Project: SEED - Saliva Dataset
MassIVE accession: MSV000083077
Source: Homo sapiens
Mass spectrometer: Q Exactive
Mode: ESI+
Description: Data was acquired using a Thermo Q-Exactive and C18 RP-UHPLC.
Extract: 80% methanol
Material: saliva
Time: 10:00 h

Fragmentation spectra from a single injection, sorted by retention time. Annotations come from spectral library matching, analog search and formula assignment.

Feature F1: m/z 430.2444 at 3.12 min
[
{81.0702, 9} C6H9+
{84.0811, 7} C5H10N+
{99.0442, 6} C5H7O2+
{102.0916, 9} C5H12NO+
{115.0393, 12} C5H7O3+
{123.1170, 26} C9H15+
{159.0655, 27} C7H11O4+
{216.1236, 100} C10H18NO4+
{217.1275, 5}
{430.2439, 25} C21H36NO8+ precursor
]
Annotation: The ion is C21H36NO8+. Likely class: Carboxylic acids and derivatives. Confidence 0.99.

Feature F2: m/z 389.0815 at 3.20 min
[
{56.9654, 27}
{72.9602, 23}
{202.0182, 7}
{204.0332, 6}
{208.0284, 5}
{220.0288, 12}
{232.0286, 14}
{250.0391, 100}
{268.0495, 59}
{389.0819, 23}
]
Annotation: Unknown.

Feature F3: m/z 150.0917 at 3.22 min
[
{80.0498, 6} C5H6N+
{83.0495, 2} C5H7O+
{90.9035, 1}
{99.0035, 2}
{106.0654, 29} C7H8N+
{107.0859, 3} C8H11+
{122.0193, 4}
{122.0967, 11} C8H12N+
{132.0811, 3} C9H10N+
{150.0918, 100} C9H12NO+ precursor
]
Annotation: The ion is C9H12NO+. Confidence 1.00.

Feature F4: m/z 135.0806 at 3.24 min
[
{55.0185, 15} C3H3O+
{79.0546, 31} C6H7+
{91.0545, 15} C7H7+
{93.0703, 9} C7H9+
{105.0699, 5} C8H9+
{107.0494, 20} C7H7O+
{107.0858, 85} C8H11+
{117.0703, 13} C9H9+
{118.0656, 5}
{135.0809, 100} C9H11O+ precursor
]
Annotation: The ion is C9H11O+. Confidence 1.00.

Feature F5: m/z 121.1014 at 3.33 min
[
{55.0548, 7} C4H7+
{67.0547, 11} C5H7+
{79.0546, 49} C6H7+
{91.0546, 7} C7H7+
{93.0701, 100} C7H9+
{94.0733, 4}
{97.0079, 15}
{105.0701, 11} C8H9+
{116.9663, 4}
{121.1014, 66} C9H13+ precursor
]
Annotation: The ion is C9H13+. Confidence 1.00.

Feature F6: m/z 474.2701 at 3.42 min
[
{81.0701, 15} C6H9+
{84.0814, 5} C5H10N+
{115.0393, 14} C5H7O3+
{123.1170, 36} C9H15+
{128.1073, 4} C7H14NO+
{146.1180, 5} C7H16NO2+
{159.0660, 13} C7H11O4+
{220.1187, 5} C9H18NO5+
{260.1494, 100} C12H22NO5+
{474.2694, 32} C23H40NO9+ precursor
]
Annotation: C23H40NO9+; most likely C23H39NO9 as [M+H]+. No structure assigned. Likely class: Carboxylic acids and derivatives. Confidence 0.93.
Possible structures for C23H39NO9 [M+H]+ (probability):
22% COC(=O)CCC(=O)OCCOCCN1C(C)(C)CC(OC(=O)CCC(=O)OC)CC1(C)C (in silico)
78% not listed

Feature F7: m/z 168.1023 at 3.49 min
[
{55.0548, 13} C4H7+
{68.0499, 15} C4H6N+
{83.0496, 10} C5H7O+
{84.9601, 11}
{101.0599, 16} C5H9O2+
{106.0653, 21} C7H8N+
{122.0966, 10} C8H12N+
{150.0916, 100} C9H12NO+
{151.0953, 5}
{168.1016, 14} C9H14NO2+ precursor
]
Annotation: C9H14NO2+; most likely C9H13NO2 as [M+H]+. No structure assigned. Confidence 0.99.
Possible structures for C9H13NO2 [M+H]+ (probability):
45% 5-pyrrol-1-ylpentanoic acid, O=C(O)CCCCn1cccc1
7% 3-methyl-4-(1H-pyrrol-2-yl)butanoic acid, CC(CC(=O)O)Cc1ccc[nH]1
5% 3-methyl-4-(1H-pyrrol-3-yl)butanoic acid, CC(CC(=O)O)Cc1cc[nH]c1
4% 3-methyl-4-pyrrol-1-ylbutanoic acid, CC(CC(=O)O)Cn1cccc1
39% not listed

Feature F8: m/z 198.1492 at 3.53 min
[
{69.0703, 10} C5H9+
{74.0968, 9} C4H12N+
{91.0545, 100} C7H7+
{100.0760, 10} C5H10NO+
{107.0859, 11} C8H11+
{135.1171, 27} C10H15+
{152.1437, 18} C10H18N+
{153.1270, 7} C10H17O+
{174.9855, 19}
{198.1496, 30} C11H20NO2+ precursor
]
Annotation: The ion is C11H20NO2+. Confidence 0.96.

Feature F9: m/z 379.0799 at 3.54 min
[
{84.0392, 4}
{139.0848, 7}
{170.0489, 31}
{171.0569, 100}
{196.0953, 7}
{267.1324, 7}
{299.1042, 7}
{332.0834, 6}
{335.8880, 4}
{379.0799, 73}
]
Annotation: No confident match or formula.

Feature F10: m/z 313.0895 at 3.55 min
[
{62.9891, 3}
{99.0443, 5} C5H7O2+
{151.0757, 4} C9H11O2+
{155.0318, 25} C5H8NaO4+
{159.0657, 29} C7H11O4+
{181.0476, 20} C7H10NaO4+
{217.1975, 3}
{313.0895, 100} C12H18NaO8+ precursor
]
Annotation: C12H18NaO8+; most likely C12H18O8 as [M+Na]+. No structure assigned. Confidence 0.99.
Possible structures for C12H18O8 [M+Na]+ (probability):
17% COC(=O)CCC(=O)OCCOC(=O)CCC(=O)OC
11% 2-(2-acetyloxypropanoyloxy)ethyl 2-acetyloxypropanoate, CC(=O)OC(C)C(=O)OCCOC(=O)C(C)OC(C)=O
10% 2,3-diacetyloxypropyl 2-acetyloxypropanoate, CC(=O)OCC(COC(=O)C(C)OC(C)=O)OC(C)=O
9% 2-(3-acetyloxypropanoyloxy)ethyl 3-acetyloxypropanoate, CC(=O)OCCC(=O)OCCOC(=O)CCOC(C)=O
53% not listed

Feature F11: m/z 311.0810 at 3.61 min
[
{68.0499, 6}
{92.0496, 6} C6H6N+
{108.0445, 37} C6H6NO+
{154.0614, 4} C6H8N3O2+
{155.0691, 5}
{156.0116, 69} C6H6NO2S+
{156.0771, 84} C6H10N3O2+
{218.0234, 13} C6H8N3O4S+
{245.1036, 18} C12H13N4O2+
{311.0808, 100} C12H15N4O4S+ precursor
]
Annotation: C12H14N4O4S, seen as [M+H]+. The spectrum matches Sulfadimethoxine, COc1cc(NS(=O)(=O)c2ccc(N)cc2)nc(OC)n1 (MSI level 2). The isomer Sulfadoxine (COc1ncnc(NS(=O)(=O)c2ccc(N)cc2)c1OC) fits about as well. Class: Benzenoids / Benzene and substituted derivatives.

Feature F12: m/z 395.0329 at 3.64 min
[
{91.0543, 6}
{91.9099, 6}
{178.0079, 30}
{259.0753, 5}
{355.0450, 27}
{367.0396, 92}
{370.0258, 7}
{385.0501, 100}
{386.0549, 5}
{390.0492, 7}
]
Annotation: Unassigned.

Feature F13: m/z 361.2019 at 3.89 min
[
{121.0654, 9} C8H9O+
{163.1119, 47} C11H15O+
{299.1644, 7} C19H23O3+
{361.2021, 100} C21H29O5+ precursor
]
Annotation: Best structure, with high confidence: Cortisone, CC12CCC(=O)C=C1CCC1C2C(=O)CC2(C)C1CCC2(O)C(=O)CO (C21H28O5, [M+H]+). Confidence 0.92.
Possible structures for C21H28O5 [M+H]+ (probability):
92% Cortisone, CC12CCC(=O)C=C1CCC1C2C(=O)CC2(C)C1CCC2(O)C(=O)CO
8% not listed

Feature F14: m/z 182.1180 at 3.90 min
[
{55.0548, 12} C4H7+
{82.0656, 27} C5H8N+
{83.0494, 11} C5H7O+
{101.0599, 13} C5H9O2+
{120.0810, 17} C8H10N+
{136.1125, 10} C9H14N+
{140.0686, 9}
{164.1074, 100} C10H14NO+
{176.9817, 16}
{182.1181, 89} C10H16NO2+ precursor
]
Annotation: C10H16NO2+; most likely C10H15NO2 as [M+H]+. No structure assigned. Confidence 0.99.
Possible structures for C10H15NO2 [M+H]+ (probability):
6% Cc1cccn1CCCCC(=O)O (in silico)
5% 5-(3-methyl-1H-pyrrol-2-yl)pentanoic acid, Cc1cc[nH]c1CCCCC(=O)O
5% 5-(3-methylpyrrol-1-yl)pentanoic acid, Cc1ccn(CCCCC(=O)O)c1
84% not listed

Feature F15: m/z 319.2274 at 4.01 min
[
{95.0858, 12} C7H11+
{109.1015, 25} C8H13+
{121.1014, 32} C9H13+
{135.1170, 20} C10H15+
{191.1430, 12} C13H19O+
{255.2114, 56} C19H27+
{273.2218, 58} C19H29O+
{283.2065, 23} C20H27O+
{301.2165, 29} C20H29O2+
{319.2268, 100} C20H31O3+ precursor
]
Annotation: C20H31O3+; most likely C20H30O3 as [M+H]+. No structure assigned. Confidence 0.86.
Possible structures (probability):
23% Isosteviol, CC12CCC3C(CCC4C(C)(C(=O)O)CCCC34C)(CC1=O)C2 as [M+H]+
12% Steviol, C=C1CC23CCC4C(C)(C(=O)O)CCCC4(C)C2CCC1(O)C3 as [M+H]+
8% C=C1CCC2C(C)(C(=O)O)CCCC2(C)C1CCC(=CCO)CO as [M+H-H2O]+
57% not listed

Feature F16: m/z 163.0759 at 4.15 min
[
{84.9600, 3}
{105.0338, 100} C7H5O+
{106.0372, 4}
{113.9643, 4}
{116.9664, 2}
{139.9826, 9}
{140.0303, 8}
{163.0758, 27} C10H11O2+ precursor
]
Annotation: The ion is C10H11O2+. Confidence 0.94.
Possible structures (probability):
5% 3-hydroxypropyl benzoate, O=C(OCCCO)c1ccccc1 as [M+H-H2O]+
5% Benzoylacetone, CC(=O)CC(=O)c1ccccc1 as [M+H]+
4% Allyl benzoate, C=CCOC(=O)c1ccccc1 as [M+H]+
86% not listed

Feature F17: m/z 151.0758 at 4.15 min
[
{65.0391, 2}
{79.0547, 4} C6H7+
{91.0545, 11} C7H7+
{105.0702, 13} C8H9+
{107.0858, 100} C8H11+
{108.0891, 5}
{109.0651, 4} C7H9O+
{133.0652, 6} C9H9O+
{151.0759, 8} C9H11O2+ precursor
]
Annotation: C9H11O2+; most likely C9H10O2 as [M+H]+. No structure assigned. Likely class: Benzene and substituted derivatives. Confidence 0.99.
Possible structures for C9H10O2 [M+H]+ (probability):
23% 3,4-Dimethylbenzoic acid, Cc1ccc(C(=O)O)cc1C
9% Hydrocinnamic acid, O=C(O)CCc1ccccc1
8% 3,5-dimethylbenzoic acid, Cc1cc(C)cc(C(=O)O)c1
7% 2,3-dimethylbenzoic acid, Cc1cccc(C(=O)O)c1C
5% 2,4-dimethylbenzoic acid, Cc1ccc(C(=O)O)c(C)c1
48% not listed

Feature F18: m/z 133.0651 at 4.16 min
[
{53.0393, 3} C4H5+
{79.0546, 22} C6H7+
{91.0546, 3} C7H7+
{103.0545, 7} C8H7+
{105.0702, 59} C8H9+
{106.0734, 3}
{123.0807, 16}
{133.0653, 100} C9H9O+ precursor
]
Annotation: The ion is C9H9O+. Confidence 1.00.

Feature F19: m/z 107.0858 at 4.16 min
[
{65.0391, 11} C5H5+
{67.0547, 5} C5H7+
{79.0546, 13} C6H7+
{91.0545, 84} C7H7+
{92.0574, 3}
{92.0629, 2}
{105.0702, 40}
{107.0858, 100} C8H11+ precursor
]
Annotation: The ion is C8H11+. Confidence 1.00.

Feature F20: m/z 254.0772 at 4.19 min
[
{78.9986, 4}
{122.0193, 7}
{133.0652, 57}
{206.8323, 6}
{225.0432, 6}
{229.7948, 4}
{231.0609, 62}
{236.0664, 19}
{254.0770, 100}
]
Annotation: No annotation.

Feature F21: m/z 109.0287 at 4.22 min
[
{53.0392, 32} C4H5+
{55.0185, 16} C3H3O+
{67.0548, 14}
{77.9990, 13}
{81.0339, 100} C5H5O+
{81.0704, 12}
{86.0067, 7}
{87.0043, 75}
{96.0096, 9}
{109.0288, 74} C6H5O2+ precursor
]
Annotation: The ion is C6H5O2+. Confidence 1.00.
Possible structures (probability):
27% 1,4-benzoquinone, O=C1C=CC(=O)C=C1 as [M+H]+
10% 5-Hydroxymethyl-2-furancarboxaldehyde, O=Cc1ccc(CO)o1 as [M+H-H2O]+
6% 1,2-Benzoquinone, O=C1C=CC=CC1=O as [M+H]+
57% not listed

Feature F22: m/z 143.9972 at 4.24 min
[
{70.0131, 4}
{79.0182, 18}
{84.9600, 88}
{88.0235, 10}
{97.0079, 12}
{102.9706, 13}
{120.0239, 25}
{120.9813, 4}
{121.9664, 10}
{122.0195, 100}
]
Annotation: Unknown.

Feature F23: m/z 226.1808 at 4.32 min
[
{81.0703, 30} C6H9+
{83.0859, 28} C6H11+
{95.0858, 25} C7H11+
{97.1015, 20} C7H13+
{107.0858, 19} C8H11+
{121.1015, 17} C9H13+
{163.1486, 38} C12H19+
{180.1751, 77} C12H22N+
{181.1592, 13} C12H21O+
{226.1809, 100} C13H24NO2+ precursor
]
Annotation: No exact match. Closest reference: FA 13:1;O2 ([M+H-H2O]+ 227.1642), shifted by -0.9840 (+HN -O). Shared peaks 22, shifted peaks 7. Ion formula C13H24NO2+. Suggests O replaced by NH (such as acid to amide). Treat the relationship as a lead only.

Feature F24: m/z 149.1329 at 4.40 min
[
{67.0548, 15} C5H7+
{79.0547, 14} C6H7+
{81.0703, 38} C6H9+
{93.0702, 41} C7H9+
{107.0857, 48} C8H11+
{121.0288, 14}
{121.0652, 6}
{121.1013, 20} C9H13+
{122.0196, 24}
{149.1328, 100} C11H17+ precursor
]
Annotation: The ion is C11H17+. Confidence 1.00.

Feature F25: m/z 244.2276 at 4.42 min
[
{58.9353, 2}
{86.0606, 4} C4H8NO+
{100.0759, 13} C5H10NO+
{220.0890, 3}
{226.2172, 100} C14H28NO+
{227.2193, 6}
{244.2280, 42} C14H30NO2+ precursor
]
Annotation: C14H30NO2+; most likely C14H29NO2 as [M+H]+. No structure assigned. Confidence 0.95.

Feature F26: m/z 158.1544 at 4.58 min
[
{57.0342, 1}
{57.0705, 11} C4H9+
{97.0079, 2}
{99.0441, 1}
{102.0916, 42} C5H12NO+
{106.9922, 3}
{116.1073, 1}
{117.9599, 1}
{125.0027, 4}
{158.1544, 100} C9H20NO+ precursor
]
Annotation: C9H20NO+; most likely C9H19NO as [M+H]+. No structure assigned. Confidence 0.96.

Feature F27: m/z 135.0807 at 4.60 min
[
{79.0548, 5} C6H7+
{91.0543, 12} C7H7+
{105.0703, 9} C8H9+
{107.0494, 7} C7H7O+
{107.0858, 100} C8H11+
{108.0892, 4}
{135.0809, 12} C9H11O+ precursor
]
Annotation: The ion is C9H11O+. Likely class: Benzene and substituted derivatives. Confidence 1.00.

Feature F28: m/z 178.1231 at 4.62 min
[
{58.0657, 18} C3H8N+
{60.0666, 4}
{76.9437, 3}
{88.0219, 8}
{91.0544, 9} C7H7+
{119.0495, 43} C8H7O+
{137.0973, 4} C9H13O+
{140.9508, 5}
{155.9753, 9}
{178.1226, 100} C11H16NO+ precursor
]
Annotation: The ion is C11H16NO+. Confidence 1.00.
Possible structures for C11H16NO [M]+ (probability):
23% trimethyl(phenacyl)azanium, C[N+](C)(C)CC(=O)c1ccccc1
18% (3-formylphenyl)methyl-trimethylazanium, C[N+](C)(C)Cc1cccc(C=O)c1
17% (2-formylphenyl)methyl-trimethylazanium, C[N+](C)(C)Cc1ccccc1C=O
4% (4-formylphenyl)methyl-trimethylazanium, C[N+](C)(C)Cc1ccc(C=O)cc1
38% not listed

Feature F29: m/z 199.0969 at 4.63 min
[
{59.0498, 95} C3H7O+
{74.0970, 20}
{81.0339, 18} C5H5O+
{91.0542, 13} C7H7+
{95.0495, 11} C6H7O+
{109.0287, 26} C6H5O2+
{140.0471, 10} C7H8O3+•
{141.0550, 82} C7H9O3+
{158.1545, 87}
{199.0970, 100} C10H15O4+ precursor
]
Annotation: The ion is C10H15O4+. Confidence 0.99.

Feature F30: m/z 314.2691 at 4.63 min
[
{71.0861, 5} C5H11+
{79.0546, 4} C6H7+
{81.0701, 6} C6H9+
{95.0860, 5} C7H11+
{97.1018, 4} C7H13+
{121.1017, 5} C9H13+
{141.1276, 4} C9H17O+
{278.2477, 16} C18H32NO+
{296.2585, 57} C18H34NO2+
{314.2692, 100} C18H36NO3+ precursor
]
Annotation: The ion is C18H36NO3+. Confidence 0.99.
